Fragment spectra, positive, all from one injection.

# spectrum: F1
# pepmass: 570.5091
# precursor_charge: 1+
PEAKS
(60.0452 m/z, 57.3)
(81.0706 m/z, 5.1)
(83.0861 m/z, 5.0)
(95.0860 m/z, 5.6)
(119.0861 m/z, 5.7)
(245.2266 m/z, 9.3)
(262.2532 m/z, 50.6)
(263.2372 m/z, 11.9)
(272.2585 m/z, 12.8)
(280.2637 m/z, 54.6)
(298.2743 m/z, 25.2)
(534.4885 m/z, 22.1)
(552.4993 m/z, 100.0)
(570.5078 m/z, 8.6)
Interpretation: The ion is C34H68NO5+. (p = 1.00). tR 8.4 min.
Assigned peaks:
60.0452 C2H6NO+
81.0706 C6H9+
83.0861 C6H11+
95.0860 C7H11+
119.0861 C9H11+
245.2266 C18H29+
262.2532 C18H32N+
263.2372 C18H31O+
272.2585 C16H34NO2+
280.2637 C18H34NO+
298.2743 C18H36NO2+
534.4885 C34H64NO3+ loss of 2 H2O
552.4993 C34H66NO4+ loss of H2O
570.5078 C34H68NO5+ precursor

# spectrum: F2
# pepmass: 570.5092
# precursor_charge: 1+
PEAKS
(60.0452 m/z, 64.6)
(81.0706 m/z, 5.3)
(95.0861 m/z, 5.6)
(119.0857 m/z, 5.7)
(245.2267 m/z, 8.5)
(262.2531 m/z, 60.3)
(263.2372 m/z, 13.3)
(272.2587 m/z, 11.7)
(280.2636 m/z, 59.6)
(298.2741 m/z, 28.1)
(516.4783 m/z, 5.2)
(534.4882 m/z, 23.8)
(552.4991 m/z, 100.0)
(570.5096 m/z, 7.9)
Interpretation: The ion is C34H68NO5+. (p = 1.00). tR 8.4 min.
Assigned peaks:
60.0452 C2H6NO+
81.0706 C6H9+
95.0861 C7H11+
119.0857 C9H11+
245.2267 C18H29+
262.2531 C18H32N+
263.2372 C18H31O+
272.2587 C16H34NO2+
280.2636 C18H34NO+
298.2741 C18H36NO2+
516.4783 C34H62NO2+ loss of 3 H2O
534.4882 C34H64NO3+ loss of 2 H2O
552.4991 C34H66NO4+ loss of H2O
570.5096 C34H68NO5+ precursor

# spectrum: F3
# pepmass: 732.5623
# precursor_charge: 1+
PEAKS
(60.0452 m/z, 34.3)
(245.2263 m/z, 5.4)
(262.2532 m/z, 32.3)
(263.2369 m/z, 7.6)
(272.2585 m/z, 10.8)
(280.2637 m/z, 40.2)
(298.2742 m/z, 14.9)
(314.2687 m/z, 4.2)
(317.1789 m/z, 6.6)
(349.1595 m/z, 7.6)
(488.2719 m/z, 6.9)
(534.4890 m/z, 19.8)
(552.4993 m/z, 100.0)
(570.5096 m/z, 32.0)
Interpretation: Likely formula C40H77NO10 ([M+H]+, ion C40H78NO10+). (p = 0.99). tR 8.4 min.
Assigned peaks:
60.0452 C2H6NO+
245.2263 C18H29+
262.2532 C18H32N+
263.2369 C18H31O+
272.2585 C16H34NO2+
280.2637 C18H34NO+
298.2742 C18H36NO2+
314.2687 C18H36NO3+
534.4890 C34H64NO3+ loss of C6H14O7
552.4993 C34H66NO4+ loss of C6H12O6
570.5096 C34H68NO5+ loss of C6H10O5

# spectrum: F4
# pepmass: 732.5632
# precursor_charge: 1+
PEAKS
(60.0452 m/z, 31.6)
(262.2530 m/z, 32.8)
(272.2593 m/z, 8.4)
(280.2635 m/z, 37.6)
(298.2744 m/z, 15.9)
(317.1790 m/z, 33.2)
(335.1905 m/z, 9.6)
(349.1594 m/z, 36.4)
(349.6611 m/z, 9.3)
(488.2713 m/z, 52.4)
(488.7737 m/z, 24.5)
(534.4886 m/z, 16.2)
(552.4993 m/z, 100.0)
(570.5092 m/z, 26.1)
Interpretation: Likely formula C40H77NO10 ([M+H]+, ion C40H78NO10+). (p = 0.99). tR 8.4 min.
Assigned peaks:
60.0452 C2H6NO+
262.2530 C18H32N+
272.2593 C16H34NO2+
280.2635 C18H34NO+
298.2744 C18H36NO2+
317.1790 C22H23NO+•
534.4886 C34H64NO3+ loss of C6H14O7
552.4993 C34H66NO4+ loss of C6H12O6
570.5092 C34H68NO5+ loss of C6H10O5

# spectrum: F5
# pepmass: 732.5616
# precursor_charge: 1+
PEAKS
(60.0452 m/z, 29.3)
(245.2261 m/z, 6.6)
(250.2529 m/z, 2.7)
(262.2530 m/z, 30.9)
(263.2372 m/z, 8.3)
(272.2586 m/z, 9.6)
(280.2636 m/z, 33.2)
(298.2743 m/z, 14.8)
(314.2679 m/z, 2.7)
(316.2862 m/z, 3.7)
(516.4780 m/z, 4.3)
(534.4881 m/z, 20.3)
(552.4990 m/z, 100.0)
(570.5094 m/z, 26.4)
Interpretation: Likely formula C40H77NO10 ([M+H]+, ion C40H78NO10+). (p = 0.99). tR 8.4 min.
Assigned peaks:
60.0452 C2H6NO+
245.2261 C18H29+
262.2530 C18H32N+
263.2372 C18H31O+
272.2586 C16H34NO2+
280.2636 C18H34NO+
298.2743 C18H36NO2+
534.4881 C34H64NO3+ loss of C6H14O7
552.4990 C34H66NO4+ loss of C6H12O6
570.5094 C34H68NO5+ loss of C6H10O5

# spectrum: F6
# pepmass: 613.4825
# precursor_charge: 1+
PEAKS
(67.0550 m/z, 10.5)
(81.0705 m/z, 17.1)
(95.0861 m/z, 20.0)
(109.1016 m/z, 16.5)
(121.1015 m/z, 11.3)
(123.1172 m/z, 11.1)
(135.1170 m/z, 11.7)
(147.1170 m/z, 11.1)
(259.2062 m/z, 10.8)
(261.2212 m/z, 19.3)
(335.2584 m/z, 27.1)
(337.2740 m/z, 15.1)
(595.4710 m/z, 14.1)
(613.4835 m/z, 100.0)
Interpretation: The ion is C39H65O5+. Likely class: Glycerolipids. (p = 1.00). tR 8.4 min.
Assigned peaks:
67.0550 C5H7+
81.0705 C6H9+
95.0861 C7H11+
109.1016 C8H13+
121.1015 C9H13+
123.1172 C9H15+
135.1170 C10H15+
147.1170 C11H15+
259.2062 C18H27O+
261.2212 C18H29O+
335.2584 C21H35O3+
337.2740 C21H37O3+
595.4710 C39H63O4+ loss of H2O
613.4835 C39H65O5+ precursor

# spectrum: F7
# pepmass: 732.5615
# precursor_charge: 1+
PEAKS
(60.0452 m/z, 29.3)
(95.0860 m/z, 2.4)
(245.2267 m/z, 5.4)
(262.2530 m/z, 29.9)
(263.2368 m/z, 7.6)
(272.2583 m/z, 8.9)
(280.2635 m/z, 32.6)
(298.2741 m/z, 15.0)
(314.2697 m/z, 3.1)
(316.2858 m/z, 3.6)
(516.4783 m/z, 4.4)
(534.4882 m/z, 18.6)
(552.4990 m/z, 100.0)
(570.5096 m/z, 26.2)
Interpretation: Likely formula C40H77NO10 ([M+H]+, ion C40H78NO10+). Likely class: Sphingolipids. (p = 0.99). tR 8.4 min.
Assigned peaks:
60.0452 C2H6NO+
245.2267 C18H29+
262.2530 C18H32N+
263.2368 C18H31O+
272.2583 C16H34NO2+
280.2635 C18H34NO+
298.2741 C18H36NO2+
534.4882 C34H64NO3+ loss of C6H14O7
552.4990 C34H66NO4+ loss of C6H12O6
570.5096 C34H68NO5+ loss of C6H10O5

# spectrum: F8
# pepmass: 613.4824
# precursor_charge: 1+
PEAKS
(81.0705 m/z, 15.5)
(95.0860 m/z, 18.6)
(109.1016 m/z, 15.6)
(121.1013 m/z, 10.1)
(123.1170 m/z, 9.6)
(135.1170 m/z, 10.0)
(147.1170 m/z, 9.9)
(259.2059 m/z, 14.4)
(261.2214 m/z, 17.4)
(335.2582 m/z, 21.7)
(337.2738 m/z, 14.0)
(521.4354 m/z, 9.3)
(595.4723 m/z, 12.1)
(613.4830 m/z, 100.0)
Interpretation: The ion is C39H65O5+. (p = 1.00). tR 8.4 min.
Assigned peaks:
81.0705 C6H9+
95.0860 C7H11+
109.1016 C8H13+
121.1013 C9H13+
123.1170 C9H15+
135.1170 C10H15+
147.1170 C11H15+
259.2059 C18H27O+
261.2214 C18H29O+
335.2582 C21H35O3+
337.2738 C21H37O3+
521.4354 C36H57O2+ loss of C3H8O3
595.4723 C39H63O4+ loss of H2O
613.4830 C39H65O5+ precursor

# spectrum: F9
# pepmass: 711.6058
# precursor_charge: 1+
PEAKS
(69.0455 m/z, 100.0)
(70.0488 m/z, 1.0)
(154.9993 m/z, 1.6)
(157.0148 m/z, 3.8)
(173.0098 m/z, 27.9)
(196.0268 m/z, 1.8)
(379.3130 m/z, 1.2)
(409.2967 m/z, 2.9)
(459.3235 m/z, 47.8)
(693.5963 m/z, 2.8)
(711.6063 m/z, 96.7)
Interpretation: No confident match or formula. tR 8.4 min.

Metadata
Organism or sample type: Arnoglossum plantagineum
MS platform: Orbitrap Fusion
Material: leaf
Setting: botanical garden, adult live plants
Project: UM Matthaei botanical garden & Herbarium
Tags: Plant peptides
